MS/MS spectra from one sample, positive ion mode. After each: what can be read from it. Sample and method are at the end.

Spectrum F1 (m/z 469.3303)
67.0544, 18.70 "C5H7+" | 69.0699, 7.82 "C5H9+" | 79.0543, 14.75 "C6H7+" | 81.0699, 28.37 "C6H9+" | 93.0698, 16.78 "C7H9+" |
95.0854, 17.88 "C7H11+" | 107.0855, 14.07 "C8H11+" | 109.1009, 7.67 "C8H13+" | 113.8542, 5.59 | 119.0854, 10.15 "C9H11+" |
121.1007, 10.63 "C9H13+" | 133.1005, 6.37 "C10H13+" | 135.0805, 5.64 "C9H11O+" | 135.1160, 6.03 "C10H15+" | 147.0802, 100.00 "C10H11O+" |
147.1164, 6.85 "C11H15+" | 366.1363, 5.23 | 469.3292, 11.74 "precursor"
Interpretation: Ion formula C30H45O4+; adduct and structure open. Retention time: 7.9 min.

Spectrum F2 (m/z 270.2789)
57.0703, 18.87 "C4H9+" | 65.0696, 3.56 | 71.0858, 20.69 "C5H11+" | 75.8945, 3.82 | 88.0511, 3.19 |
158.1539, 31.91 "C9H20NO+" | 208.7777, 3.65 | 264.0853, 4.21 | 270.2792, 100.00 "precursor"
Interpretation: Likely formula C17H35NO ([M+H]+, ion C17H36NO+). Retention time: 7.9 min.
Structure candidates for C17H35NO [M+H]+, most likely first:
- N,N-bis(2-ethylhexyl)formamide, CCCCC(CC)CN(C=O)CC(CC)CCCC: 0.28
- N,N-dioctylformamide, CCCCCCCCN(C=O)CCCCCCCC: 0.06
- N-octylnonanamide, CCCCCCCCNC(=O)CCCCCCCC: 0.04
- not listed: 0.62

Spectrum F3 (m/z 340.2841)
70.0654, 78.03 "C4H8N+" | 130.0861, 100.00 "C6H12NO2+" | 340.2856, 11.79 "precursor"
Interpretation: Ion formula C20H38NO3+; adduct and structure open. Retention time: 7.9 min.

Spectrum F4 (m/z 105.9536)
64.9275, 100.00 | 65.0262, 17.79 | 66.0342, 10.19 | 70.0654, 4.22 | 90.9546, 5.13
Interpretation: No confident match or formula. Retention time: 8.1 min.

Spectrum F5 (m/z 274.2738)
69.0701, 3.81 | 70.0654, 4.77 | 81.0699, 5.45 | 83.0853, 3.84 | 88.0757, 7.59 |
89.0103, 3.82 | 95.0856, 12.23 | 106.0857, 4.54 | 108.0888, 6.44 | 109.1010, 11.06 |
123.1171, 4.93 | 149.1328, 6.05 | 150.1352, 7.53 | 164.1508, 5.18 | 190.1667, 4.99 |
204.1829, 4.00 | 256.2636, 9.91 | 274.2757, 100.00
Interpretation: Not annotated. Retention time: 8.1 min.

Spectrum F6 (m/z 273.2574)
69.0702, 15.59 "C5H9+" | 81.0699, 36.55 "C6H9+" | 93.0699, 15.26 "C7H9+" | 95.0854, 45.92 "C7H11+" | 107.0854, 31.98 "C8H11+" |
109.1011, 45.41 "C8H13+" | 121.1010, 29.71 "C9H13+" | 123.1167, 34.84 "C9H15+" | 135.1165, 28.83 "C10H15+" | 147.1167, 13.28 "C11H15+" |
149.1324, 50.00 "C11H17+" | 161.1324, 18.12 "C12H17+" | 163.1479, 31.88 "C12H19+" | 177.1635, 20.02 "C13H21+" | 189.1635, 19.80 "C14H21+" |
203.1794, 21.23 "C15H23+" | 217.1948, 25.05 "C16H25+" | 273.2573, 100.00 "precursor"
Interpretation: Ion formula C20H33+; adduct and structure open. Retention time: 8.1 min.

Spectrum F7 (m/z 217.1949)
69.0700, 6.40 "C5H9+" | 80.9479, 35.42 | 81.0699, 10.35 "C6H9+" | 90.9766, 10.21 | 93.0698, 7.18 "C7H9+" |
95.0854, 29.13 "C7H11+" | 105.0700, 12.40 "C8H9+" | 107.0854, 17.96 "C8H11+" | 109.1011, 28.81 "C8H13+" | 119.0853, 11.69 "C9H11+" |
121.1010, 18.90 "C9H13+" | 123.1169, 11.31 "C9H15+" | 133.1012, 10.65 "C10H13+" | 135.1168, 10.73 "C10H15+" | 147.1169, 18.25 "C11H15+" |
161.1323, 40.19 "C12H17+" | 175.1477, 6.51 "C13H19+" | 217.1949, 100.00 "precursor"
Interpretation: Ion formula C16H25+; adduct and structure open. Retention time: 8.1 min.

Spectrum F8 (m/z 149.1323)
55.0546, 7.32 "C4H7+" | 69.0701, 15.93 "C5H9+" | 79.0544, 10.64 "C6H7+" | 81.0699, 23.21 "C6H9+" | 91.0540, 8.79 "C7H7+" |
93.0698, 80.47 "C7H9+" | 95.0856, 3.46 "C7H11+" | 105.0696, 3.84 "C8H9+" | 107.0490, 5.82 | 107.0854, 67.09 "C8H11+" |
121.0286, 10.41 | 121.1010, 40.21 "C9H13+" | 149.1324, 100.00 "precursor"
Interpretation: Ion formula C11H17+; adduct and structure open. Retention time: 8.1 min.

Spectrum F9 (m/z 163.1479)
69.0702, 20.64 "C5H9+" | 72.9373, 8.14 | 79.0543, 11.08 "C6H7+" | 81.0700, 25.44 "C6H9+" | 83.0856, 6.39 "C6H11+" |
91.0541, 4.86 "C7H7+" | 93.0698, 28.86 "C7H9+" | 95.0854, 24.51 "C7H11+" | 105.0335, 5.36 | 107.0854, 98.05 "C8H11+" |
113.9636, 27.54 | 121.1010, 34.96 "C9H13+" | 131.9740, 10.35 | 135.1167, 16.55 "C10H15+" | 163.1479, 100.00 "precursor"
Interpretation: Ion formula C12H19+; adduct and structure open. Retention time: 8.1 min.

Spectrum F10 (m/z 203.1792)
69.0703, 6.40 "C5H9+" | 79.0542, 4.43 "C6H7+" | 81.0699, 16.83 "C6H9+" | 93.0698, 12.17 "C7H9+" | 95.0853, 38.23 "C7H11+" |
105.0697, 8.72 "C8H9+" | 107.0855, 22.28 "C8H11+" | 109.1010, 25.56 "C8H13+" | 111.9677, 9.50 | 119.0854, 15.95 "C9H11+" |
121.1009, 15.89 "C9H13+" | 123.1167, 4.51 "C9H15+" | 129.9794, 3.35 | 133.1009, 15.27 "C10H13+" | 147.1168, 37.40 "C11H15+" |
161.1324, 11.74 "C12H17+" | 175.1484, 7.17 "C13H19+" | 203.1793, 100.00 "precursor"
Interpretation: Ion formula C15H23+; adduct and structure open. Retention time: 8.1 min.

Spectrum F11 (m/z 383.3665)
57.0702, 18.35 "C4H9+" | 71.0856, 24.55 "C5H11+" | 81.0699, 31.79 "C6H9+" | 95.0855, 39.70 "C7H11+" | 97.1011, 17.74 "C7H13+" |
107.0853, 16.82 "C8H11+" | 109.1010, 37.74 "C8H13+" | 121.1010, 26.05 "C9H13+" | 123.1164, 21.69 "C9H15+" | 133.1012, 26.03 "C10H13+" |
135.1165, 60.21 "C10H15+" | 147.1165, 37.70 "C11H15+" | 149.1325, 18.31 "C11H17+" | 161.1317, 30.79 "C12H17+" | 175.1478, 19.70 "C13H19+" |
189.1635, 40.16 "C14H21+" | 215.1790, 17.26 "C16H23+" | 383.3664, 100.00 "precursor"
Interpretation: Ion formula C28H47+; adduct and structure open. Retention time: 9.0 min.
Structure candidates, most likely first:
- Campesterol, CC(C)C(C)CCC(C)C1CCC2C3CC=C4CC(O)CCC4(C)C3CCC12C as [M+H-H2O]+: 0.26
- 6alpha-hydroxycampestanol, CC(C)C(C)CCC(C)C1CCC2C3CC(O)C4CC(O)CCC4(C)C3CCC12C as [M+H-2H2O]+: 0.04
- not listed: 0.70

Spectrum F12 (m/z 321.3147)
55.0547, 21.45 "C4H7+" | 57.0703, 24.12 "C4H9+" | 67.0545, 22.29 "C5H7+" | 69.0701, 52.93 "C5H9+" | 71.0858, 17.50 "C5H11+" |
81.0700, 44.26 "C6H9+" | 83.0856, 51.56 "C6H11+" | 95.0854, 45.07 "C7H11+" | 97.1011, 49.98 "C7H13+" | 109.1011, 35.55 "C8H13+" |
111.1167, 20.89 "C8H15+" | 121.1009, 17.13 "C9H13+" | 123.1165, 16.70 "C9H15+" | 135.1164, 19.85 "C10H15+" | 149.1317, 12.99 "C11H17+" |
184.8885, 24.28 | 303.3042, 26.81 "C22H39+" | 321.3149, 100.00 "precursor"
Interpretation: Ion formula C22H41O+; adduct and structure open. Likely class: Fatty Acyls. Retention time: 9.2 min.

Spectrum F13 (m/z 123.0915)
72.9374, 1.19 | 82.0653, 1.68 "C5H8N+" | 83.0605, 2.46 "C4H7N2+" | 96.0375, 0.80 | 123.0914, 100.00 "precursor"
Interpretation: Ion formula C7H11N2+; adduct and structure open. Retention time: 11.7 min.

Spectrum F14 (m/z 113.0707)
58.0655, 98.73 "C3H8N+" | 69.0450, 52.39 "C3H5N2+" | 72.0810, 7.99 | 83.0605, 5.81 "C4H7N2+" | 85.0761, 15.54 "C4H9N2+" |
113.0708, 100.00 "precursor"
Interpretation: Ion formula C5H9N2O+; adduct and structure open. Retention time: 11.7 min.

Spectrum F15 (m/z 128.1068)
55.0546, 11.93 "C4H7+" | 58.0655, 22.72 "C3H8N+" | 60.0447, 5.02 "C2H6NO+" | 69.0702, 4.92 "C5H9+" | 83.0855, 58.59 "C6H11+" |
86.0600, 75.00 "C4H8NO+" | 128.1068, 100.00 "precursor"
Interpretation: Likely formula C7H13NO ([M+H]+, ion C7H14NO+). Retention time: 11.8 min.

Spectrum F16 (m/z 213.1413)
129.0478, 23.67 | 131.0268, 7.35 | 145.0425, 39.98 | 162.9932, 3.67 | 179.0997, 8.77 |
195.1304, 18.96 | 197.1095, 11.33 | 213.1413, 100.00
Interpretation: Not annotated. Retention time: 11.8 min.

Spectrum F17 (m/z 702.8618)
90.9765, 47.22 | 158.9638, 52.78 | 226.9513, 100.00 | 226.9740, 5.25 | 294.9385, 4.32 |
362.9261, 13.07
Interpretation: No annotation. Retention time: 11.8 min.

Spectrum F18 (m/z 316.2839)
87.0439, 93.51 "C4H7O2+" | 88.0755, 9.09 "C4H10NO+" | 102.0908, 5.18 "C5H12NO+" | 185.0546, 4.11 | 230.2477, 8.00 "C14H32NO+" |
256.2629, 59.38 "C16H34NO+" | 300.9101, 4.96 | 316.2839, 100.00 "precursor"
Interpretation: Likely formula C18H37NO3 ([M+H]+, ion C18H38NO3+). Retention time: 11.9 min.
Structure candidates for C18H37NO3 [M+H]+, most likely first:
- 2-[dodecyl(2-hydroxyethyl)amino]ethyl acetate, CCCCCCCCCCCCN(CCO)CCOC(C)=O: 0.57
- not listed: 0.43

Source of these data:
Source given for the study: environmental samples
Instrument: Q Exactive
Study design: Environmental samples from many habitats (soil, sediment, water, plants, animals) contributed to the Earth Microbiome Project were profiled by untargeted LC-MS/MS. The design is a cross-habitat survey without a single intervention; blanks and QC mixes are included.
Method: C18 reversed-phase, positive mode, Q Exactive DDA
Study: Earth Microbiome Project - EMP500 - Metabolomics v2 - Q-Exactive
